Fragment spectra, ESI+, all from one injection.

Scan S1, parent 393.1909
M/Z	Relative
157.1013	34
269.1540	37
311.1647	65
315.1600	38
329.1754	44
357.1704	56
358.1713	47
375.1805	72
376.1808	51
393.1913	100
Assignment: Ion formula C21H29O7+; adduct and structure open. Class: Prenol lipids. (p = 0.99). Eluted at 422 s.
Fragment ions: 157.1013: C12H13+; 269.1540: C18H21O2+ (C3H8O5 lost); 311.1647: C20H23O3+ (CH6O4 lost); 315.1600: C19H23O4+ (C2H6O3 lost); 329.1754: C20H25O4+ (CH2O2 + H2O lost); 357.1704: C21H25O5+ (2 H2O lost); 375.1805: C21H27O6+ (H2O lost); 393.1913: precursor

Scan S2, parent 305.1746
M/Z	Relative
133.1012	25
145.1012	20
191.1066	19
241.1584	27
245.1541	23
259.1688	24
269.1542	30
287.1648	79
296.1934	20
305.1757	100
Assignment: Ion formula C18H25O4+; adduct and structure open. (p = 1.00). Eluted at 426 s.
Fragment ions: 191.1066: C12H15O2+ (C6H10O2 lost); 245.1541: C16H21O2+ (C2H4O2 lost); 269.1542: C18H21O2+ (2 H2O lost); 287.1648: C18H23O3+ (H2O lost); 305.1757: precursor

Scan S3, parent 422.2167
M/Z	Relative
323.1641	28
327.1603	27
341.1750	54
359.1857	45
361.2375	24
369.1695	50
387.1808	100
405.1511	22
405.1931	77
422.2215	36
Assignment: C22H32NO7+; most likely C22H28O7 as [M+NH4]+. No structure assigned. (p = 0.94). Eluted at 426 s.
Fragment ions: 323.1641: C21H23O3+ (CH9NO4 lost); 327.1603: C20H23O4+ (C2H9NO3 lost); 341.1750: C21H25O4+ (CH7NO3 lost); 359.1857: C21H27O5+ (CH5NO2 lost); 387.1808: C22H27O6+ (H2O + NH3 lost); 405.1931: C22H29O7+ (NH3 lost); 422.2215: precursor

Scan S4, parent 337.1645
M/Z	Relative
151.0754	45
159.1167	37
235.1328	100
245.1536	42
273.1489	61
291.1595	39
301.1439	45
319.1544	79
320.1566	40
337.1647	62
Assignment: Ion formula C18H25O6+; adduct and structure open. (p = 1.00). Eluted at 428 s.
Fragment ions: 151.0754: C9H11O2+ (C9H14O4 lost); 235.1328: C14H19O3+ (C4H6O3 lost); 245.1536: C16H21O2+ (C2H4O4 lost); 273.1489: C17H21O3+ (CH2O2 + H2O lost); 291.1595: C17H23O4+ (CH2O2 lost); 301.1439: C18H21O4+ (2 H2O lost); 319.1544: C18H23O5+ (H2O lost); 337.1647: precursor

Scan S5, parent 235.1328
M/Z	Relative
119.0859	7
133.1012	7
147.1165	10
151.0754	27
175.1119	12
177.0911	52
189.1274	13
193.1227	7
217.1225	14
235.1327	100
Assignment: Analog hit: Dihydroartemisinin | CC1CCC2C(C)C(O)OC3OC4(C)CCC1C32OO4 | [M+H-2H2O]+ | delta -14.0157 | -CH2. That gives C14H19O3+. Treat the relationship as a lead only. Eluted at 433 s.
Fragment ions: 119.0859: C9H11+ (C5H8O3 lost); 147.1165: C11H15+ (C3H4O3 lost); 151.0754: C9H11O2+ (C5H8O lost); 175.1119: C12H15O+ (C2H4O2 lost); 177.0911: C11H13O2+ (C3H6O lost); 189.1274: C13H17O+ (CH2O2 lost); 217.1225: C14H17O2+ (H2O lost); 235.1327: precursor

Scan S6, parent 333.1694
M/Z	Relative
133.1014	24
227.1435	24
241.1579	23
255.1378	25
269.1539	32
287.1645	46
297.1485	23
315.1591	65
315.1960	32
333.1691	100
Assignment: Ion formula C19H25O5+; adduct and structure open. (p = 1.00). Eluted at 435 s.
Fragment ions: 227.1435: C16H19O+ (C3H6O4 lost); 255.1378: C17H19O2+ (C2H6O3 lost); 269.1539: C18H21O2+ (CH2O2 + H2O lost); 287.1645: C18H23O3+ (CH2O2 lost); 297.1485: C19H21O3+ (2 H2O lost); 315.1591: C19H23O4+ (H2O lost); 333.1691: precursor

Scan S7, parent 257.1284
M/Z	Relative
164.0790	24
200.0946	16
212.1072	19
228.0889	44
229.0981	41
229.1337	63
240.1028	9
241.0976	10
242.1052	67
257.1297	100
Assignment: Ion formula C15H17N2O2+; adduct and structure open. (p = 1.00). Eluted at 440 s.
Fragment ions: 200.0946: C12H12N2O+•; 212.1072: C14H14NO+ (CH3NO lost); 229.0981: C13H13N2O2+ (C2H4 lost); 229.1337: C14H17N2O+ (CO lost); 240.1028: C15H14NO2+ (NH3 lost); 241.0976: C14H13N2O2+ (CH4 lost); 242.1052: C14H14N2O2+•; 257.1297: precursor

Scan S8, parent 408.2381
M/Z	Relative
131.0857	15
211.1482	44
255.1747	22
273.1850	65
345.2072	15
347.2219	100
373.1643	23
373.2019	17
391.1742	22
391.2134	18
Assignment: C22H34NO6+; most likely C22H30O6 as [M+NH4]+. No structure assigned. (p = 0.99). Eluted at 441 s.
Fragment ions: 131.0857: C10H11+; 211.1482: C16H19+ (C6H15NO6 lost); 255.1747: C18H23O+ (C4H11NO5 lost); 273.1850: C18H25O2+ (C4H9NO4 lost); 345.2072: C21H29O4+ (CH5NO2 lost); 347.2219: C21H31O4+ (CH3NO2 lost); 373.2019: C22H29O5+ (H2O + NH3 lost); 391.2134: C22H31O6+ (NH3 lost)

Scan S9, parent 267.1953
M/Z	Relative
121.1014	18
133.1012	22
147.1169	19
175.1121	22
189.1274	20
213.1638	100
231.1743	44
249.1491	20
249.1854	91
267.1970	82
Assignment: C16H27O3+; most likely C16H26O3 as [M+H]+. No structure assigned. (p = 0.94). Eluted at 443 s.
Fragment ions: 147.1169: C11H15+ (C5H12O3 lost); 189.1274: C13H17O+ (C3H10O2 lost); 213.1638: C16H21+ (3 H2O lost); 231.1743: C16H23O+ (2 H2O lost); 249.1854: C16H25O2+ (H2O lost); 267.1970: precursor

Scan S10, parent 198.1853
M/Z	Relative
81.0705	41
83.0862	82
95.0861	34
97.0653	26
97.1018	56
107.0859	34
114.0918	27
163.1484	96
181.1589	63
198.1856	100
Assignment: Level 3: related to the [M+H-H2O]+ ion of 3-hydroxylauric acid, CCCCCCCCCC(O)CC(=O)O, with +HN -O (-0.9840 Da). That gives C12H24NO+. Reads as O replaced by NH (such as acid to amide). Treat the relationship as a lead only. Eluted at 444 s.
Fragment ions: 81.0705: C6H9+ (C6H15NO lost); 83.0862: C6H11+ (C6H13NO lost); 95.0861: C7H11+ (C5H13NO lost); 97.0653: C6H9O+ (C6H15N lost); 97.1018: C7H13+ (C5H11NO lost); 107.0859: C8H11+ (C4H13NO lost); 114.0918: C6H12NO+ (C6H12 lost); 163.1484: C12H19+ (H2O + NH3 lost); 181.1589: C12H21O+ (NH3 lost); 198.1856: precursor

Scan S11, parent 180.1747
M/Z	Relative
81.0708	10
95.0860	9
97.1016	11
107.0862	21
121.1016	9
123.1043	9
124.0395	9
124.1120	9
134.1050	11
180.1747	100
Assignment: Ion formula C12H22N+; adduct and structure open. May be an in-source fragment. (p = 1.00). Eluted at 444 s.
Fragment ions: 81.0708: C6H9+ (C6H13N lost); 95.0860: C7H11+ (C5H11N lost); 97.1016: C7H13+ (C5H9N lost); 107.0862: C8H11+ (C4H11N lost); 124.1120: C8H14N+ (C4H8 lost); 180.1747: precursor

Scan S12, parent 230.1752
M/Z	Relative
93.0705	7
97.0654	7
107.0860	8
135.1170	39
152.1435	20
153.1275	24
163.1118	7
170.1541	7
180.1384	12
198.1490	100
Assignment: C12H24NO3+; most likely C12H23NO3 as [M+H]+. No structure assigned. Class: Fatty Acyls. (p = 1.00). Eluted at 446 s.
Fragment ions: 93.0705: C7H9+ (C5H15NO3 lost); 97.0654: C6H9O+ (C6H15NO2 lost); 107.0860: C8H11+ (C4H13NO3 lost); 135.1170: C10H15+ (C2H9NO3 lost); 152.1435: C10H18N+ (C2H6O3 lost); 153.1275: C10H17O+ (C2H7NO2 lost); 163.1118: C11H15O+ (CH9NO2 lost); 170.1541: C10H20NO+ (C2H4O2 lost); 180.1384: C11H18NO+ (CH6O2 lost); 198.1490: C11H20NO2+ (CH4O lost)

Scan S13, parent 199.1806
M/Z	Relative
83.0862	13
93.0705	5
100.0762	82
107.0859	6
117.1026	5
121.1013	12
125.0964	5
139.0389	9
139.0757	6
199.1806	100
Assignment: C11H23N2O+; most likely C11H22N2O as [M+H]+. No structure assigned. (p = 0.96). Eluted at 452 s.
Fragment ions: 83.0862: C6H11+ (C5H12N2O lost); 93.0705: C7H9+ (C4H14N2O lost); 100.0762: C5H10NO+ (C6H13N lost); 107.0859: C8H11+ (C3H12N2O lost); 117.1026: C5H13N2O+ (C6H10 lost); 125.0964: C8H13O+ (C3H10N2 lost); 199.1806: precursor

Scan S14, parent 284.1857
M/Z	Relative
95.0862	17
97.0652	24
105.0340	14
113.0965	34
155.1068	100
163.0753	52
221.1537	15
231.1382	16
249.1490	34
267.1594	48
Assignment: Ion formula C15H26NO4+; adduct and structure open. (p = 1.00). Eluted at 452 s.
Fragment ions: 95.0862: C7H11+ (C8H15NO4 lost); 97.0652: C6H9O+ (C9H17NO3 lost); 105.0340: C7H5O+ (C8H21NO3 lost); 113.0965: C7H13O+ (C8H13NO3 lost); 155.1068: C9H15O2+ (C6H11NO2 lost); 221.1537: C14H21O2+ (CH5NO2 lost); 231.1382: C15H19O2+ (2 H2O + NH3 lost); 249.1490: C15H21O3+ (H2O + NH3 lost); 267.1594: C15H23O4+ (NH3 lost)

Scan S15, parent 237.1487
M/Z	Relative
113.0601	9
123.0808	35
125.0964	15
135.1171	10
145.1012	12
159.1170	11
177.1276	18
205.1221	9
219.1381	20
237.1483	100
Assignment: Level 3: related to the [M+H-H2O]+ ion of Walleminone, C=C1CC(O)C(O)C(C)C(=O)CC2C1CC2(C)C, with +O -CH2 (+1.9793 Da). Ion formula C14H21O3+. Treat the relationship as a lead only. Eluted at 454 s.
Fragment ions: 113.0601: C6H9O2+ (C8H12O lost); 125.0964: C8H13O+ (C6H8O2 lost); 135.1171: C10H15+ (C4H6O3 lost); 177.1276: C12H17O+ (C2H4O2 lost); 219.1381: C14H19O2+ (H2O lost); 237.1483: precursor

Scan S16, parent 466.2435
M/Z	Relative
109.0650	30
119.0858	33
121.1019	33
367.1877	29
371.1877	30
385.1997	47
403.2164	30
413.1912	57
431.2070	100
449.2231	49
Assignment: C24H36NO8+; most likely C24H32O8 as [M+NH4]+. No structure assigned. (p = 0.95). Eluted at 455 s.
Fragment ions: 109.0650: C7H9O+; 119.0858: C9H11+; 371.1877: C22H27O5+ (C2H9NO3 lost); 431.2070: C24H31O7+ (H2O + NH3 lost)

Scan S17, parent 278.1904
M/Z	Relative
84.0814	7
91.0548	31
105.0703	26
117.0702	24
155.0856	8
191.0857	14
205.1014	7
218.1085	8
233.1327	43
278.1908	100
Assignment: Ion formula C20H24N+; adduct and structure open. Class: Dibenzocycloheptenes. (p = 1.00). Eluted at 455 s.
Fragment ions: 84.0814: C5H10N+ (C15H14 lost); 91.0548: C7H7+ (C13H17N lost); 105.0703: C8H9+ (C12H15N lost); 117.0702: C9H9+ (C11H15N lost); 155.0856: C12H11+ (C8H13N lost); 191.0857: C15H11+ (C5H13N lost); 205.1014: C16H13+ (C4H11N lost); 233.1327: C18H17+ (C2H7N lost); 278.1908: precursor

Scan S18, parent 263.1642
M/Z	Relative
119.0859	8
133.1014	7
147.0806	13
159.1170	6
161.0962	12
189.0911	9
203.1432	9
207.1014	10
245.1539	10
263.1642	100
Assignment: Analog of Terrecyclic Acid (C=C1C(=O)CC2C3CCC(C(=O)O)C12CC3(C)C); mass difference +14.0157, +CH2. Ion C16H23O3+, neutral C16H22O3. The formula is firmer than the structure. Eluted at 455 s.
Fragment ions: 119.0859: C9H11+ (C7H12O3 lost); 147.0806: C10H11O+ (C6H12O2 lost); 161.0962: C11H13O+ (C5H10O2 lost); 189.0911: C12H13O2+ (C4H10O lost); 203.1432: C14H19O+ (C2H4O2 lost); 207.1014: C12H15O3+ (C4H8 lost); 245.1539: C16H21O2+ (H2O lost); 263.1642: precursor

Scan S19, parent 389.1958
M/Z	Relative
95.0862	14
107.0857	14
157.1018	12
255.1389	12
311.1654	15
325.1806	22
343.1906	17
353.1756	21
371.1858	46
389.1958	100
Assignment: Ion formula C22H29O6+; adduct and structure open. (p = 1.00). Eluted at 456 s.
Fragment ions: 95.0862: C7H11+; 107.0857: C8H11+; 157.1018: C12H13+; 255.1389: C17H19O2+ (C5H10O4 lost); 311.1654: C20H23O3+ (C2H6O3 lost); 325.1806: C21H25O3+ (CH2O2 + H2O lost); 343.1906: C21H27O4+ (CH2O2 lost); 353.1756: C22H25O4+ (2 H2O lost); 371.1858: C22H27O5+ (H2O lost); 389.1958: precursor

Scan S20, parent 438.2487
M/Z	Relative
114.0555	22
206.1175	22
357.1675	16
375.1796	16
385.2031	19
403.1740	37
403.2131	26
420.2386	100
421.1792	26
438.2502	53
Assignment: Ion formula C23H36NO7+; adduct and structure open. (p = 0.96). Eluted at 458 s.
Fragment ions: 206.1175: C12H16NO2+; 385.2031: C23H29O5+ (2 H2O + NH3 lost); 403.2131: C23H31O6+ (H2O + NH3 lost); 420.2386: C23H34NO6+ (H2O lost); 438.2502: precursor

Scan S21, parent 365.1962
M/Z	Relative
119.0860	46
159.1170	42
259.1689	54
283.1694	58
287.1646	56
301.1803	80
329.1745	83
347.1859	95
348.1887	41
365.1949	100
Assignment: C20H29O6+; most likely C20H28O6 as [M+H]+. No structure assigned. (p = 0.90). Eluted at 459 s.
Fragment ions: 119.0860: C9H11+; 283.1694: C19H23O2+ (CH6O4 lost); 287.1646: C18H23O3+ (C2H6O3 lost); 301.1803: C19H25O3+ (CH2O2 + H2O lost); 347.1859: C20H27O5+ (H2O lost); 365.1949: precursor

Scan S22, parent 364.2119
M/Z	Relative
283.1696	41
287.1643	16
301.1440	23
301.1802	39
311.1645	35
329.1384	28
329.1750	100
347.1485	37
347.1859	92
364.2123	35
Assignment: Ion formula C20H30NO5+; adduct and structure open. (p = 1.00). Eluted at 460 s.
Fragment ions: 283.1696: C19H23O2+ (CH7NO3 lost); 287.1643: C18H23O3+ (C2H7NO2 lost); 301.1440: C18H21O4+ (C2H9NO lost); 301.1802: C19H25O3+ (CH5NO2 lost); 311.1645: C20H23O3+ (2 H2O + NH3 lost); 329.1750: C20H25O4+ (H2O + NH3 lost); 347.1859: C20H27O5+ (NH3 lost); 364.2123: precursor

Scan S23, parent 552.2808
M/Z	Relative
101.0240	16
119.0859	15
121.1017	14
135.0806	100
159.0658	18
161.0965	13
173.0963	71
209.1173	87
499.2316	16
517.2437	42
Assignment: C28H42NO10+; most likely C28H38O10 as [M+NH4]+. No structure assigned. Class: Benzene and substituted derivatives. (p = 0.95). Eluted at 463 s.
Fragment ions: 101.0240: C4H5O3+; 119.0859: C9H11+; 135.0806: C9H11O+; 159.0658: C7H11O4+; 161.0965: C11H13O+; 173.0963: C12H13O+; 209.1173: C12H17O3+; 517.2437: C28H37O9+ (H2O + NH3 lost)

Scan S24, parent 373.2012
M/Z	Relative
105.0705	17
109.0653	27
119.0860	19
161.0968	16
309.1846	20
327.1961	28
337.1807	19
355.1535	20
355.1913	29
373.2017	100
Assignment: Ion formula C22H29O5+; adduct and structure open. (p = 1.00). Eluted at 463 s.
Fragment ions: 105.0705: C8H9+; 109.0653: C7H9O+; 119.0860: C9H11+; 161.0968: C11H13O+; 327.1961: C21H27O3+ (CH2O2 lost); 337.1807: C22H25O3+ (2 H2O lost); 355.1913: C22H27O4+ (H2O lost); 373.2017: precursor

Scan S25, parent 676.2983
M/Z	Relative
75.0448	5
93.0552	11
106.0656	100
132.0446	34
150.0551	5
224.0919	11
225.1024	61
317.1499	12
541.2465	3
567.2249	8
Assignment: C35H42N5O9+; most likely C35H38N4O9 as [M+NH4]+. No structure assigned. Class: Benzene and substituted derivatives. (p = 0.94). Eluted at 464 s.
Chance of each structure for C35H38N4O9 [M+NH4]+: O=C(Nc1ccc(Cc2ccc(NC(=O)OCC(O)CO)cc2)cc1)Nc1ccc(Cc2ccc(NC(=O)OCC(O)CO)cc2)cc1 (in silico), p=0.20; not listed, p=0.80
Fragment ions: 75.0448: C3H7O2+; 93.0552: C3H9O3+; 106.0656: C7H8N+; 132.0446: C8H6NO+; 150.0551: C8H8NO2+; 224.0919: C11H14NO4+; 225.1024: C14H13N2O+; 317.1499: C17H21N2O4+; 567.2249: C32H31N4O6+ (C3H11NO3 lost)

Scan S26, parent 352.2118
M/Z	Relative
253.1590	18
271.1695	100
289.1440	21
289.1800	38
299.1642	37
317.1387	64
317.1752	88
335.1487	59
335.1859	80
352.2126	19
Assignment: C19H30NO5+; most likely C19H26O5 as [M+NH4]+. No structure assigned. (p = 0.98). Eluted at 469 s.
Fragment ions: 253.1590: C18H21O+ (CH9NO4 lost); 271.1695: C18H23O2+ (CH7NO3 lost); 289.1440: C17H21O4+ (C2H9NO lost); 289.1800: C18H25O3+ (CH5NO2 lost); 299.1642: C19H23O3+ (2 H2O + NH3 lost); 317.1752: C19H25O4+ (H2O + NH3 lost); 335.1859: C19H27O5+ (NH3 lost); 352.2126: precursor

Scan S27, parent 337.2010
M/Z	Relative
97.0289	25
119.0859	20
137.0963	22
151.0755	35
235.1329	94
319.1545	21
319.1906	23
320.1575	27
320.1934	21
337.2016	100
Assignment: Ion formula C19H29O5+; adduct and structure open. (p = 1.00). Eluted at 470 s.
Fragment ions: 97.0289: C5H5O2+; 119.0859: C9H11+; 137.0963: C9H13O+; 151.0755: C9H11O2+ (C10H18O3 lost); 235.1329: C14H19O3+ (C5H10O2 lost); 319.1906: C19H27O4+ (H2O lost); 337.2016: precursor

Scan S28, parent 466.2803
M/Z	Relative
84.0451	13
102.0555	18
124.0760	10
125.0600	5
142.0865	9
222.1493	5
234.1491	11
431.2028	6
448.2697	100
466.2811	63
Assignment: Ion formula C25H40NO7+; adduct and structure open. (p = 1.00). Eluted at 470 s.
Fragment ions: 84.0451: C4H6NO+; 102.0555: C4H8NO2+; 124.0760: C7H10NO+; 125.0600: C7H9O2+; 142.0865: C7H12NO2+; 222.1493: C13H20NO2+; 234.1491: C14H20NO2+; 448.2697: C25H38NO6+ (H2O lost); 466.2811: precursor

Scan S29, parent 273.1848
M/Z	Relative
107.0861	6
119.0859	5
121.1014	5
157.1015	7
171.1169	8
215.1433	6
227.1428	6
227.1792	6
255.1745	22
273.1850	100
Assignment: Ion formula C18H25O2+; adduct and structure open. (p = 1.00). Eluted at 478 s.
Fragment ions: 107.0861: C8H11+ (C10H14O2 lost); 119.0859: C9H11+ (C9H14O2 lost); 157.1015: C12H13+ (C6H12O2 lost); 171.1169: C13H15+ (C5H10O2 lost); 215.1433: C15H19O+ (C3H6O lost); 227.1428: C16H19O+ (C2H6O lost); 227.1792: C17H23+ (CH2O2 lost); 255.1745: C18H23O+ (H2O lost); 273.1850: precursor

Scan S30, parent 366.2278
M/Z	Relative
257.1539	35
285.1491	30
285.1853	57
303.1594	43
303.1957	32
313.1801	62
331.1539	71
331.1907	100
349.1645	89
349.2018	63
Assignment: C20H32NO5+; most likely C20H28O5 as [M+NH4]+. No structure assigned. (p = 0.98). Eluted at 478 s.
Fragment ions: 257.1539: C17H21O2+ (C3H11NO3 lost); 285.1491: C18H21O3+ (C2H11NO2 lost); 285.1853: C19H25O2+ (CH7NO3 lost); 303.1594: C18H23O4+ (C2H9NO lost); 303.1957: C19H27O3+ (CH5NO2 lost); 313.1801: C20H25O3+ (2 H2O + NH3 lost); 331.1907: C20H27O4+ (H2O + NH3 lost); 349.2018: C20H29O5+ (NH3 lost)

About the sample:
Source given for the study: environmental samples
Mass spectrometer: Q Exactive
Run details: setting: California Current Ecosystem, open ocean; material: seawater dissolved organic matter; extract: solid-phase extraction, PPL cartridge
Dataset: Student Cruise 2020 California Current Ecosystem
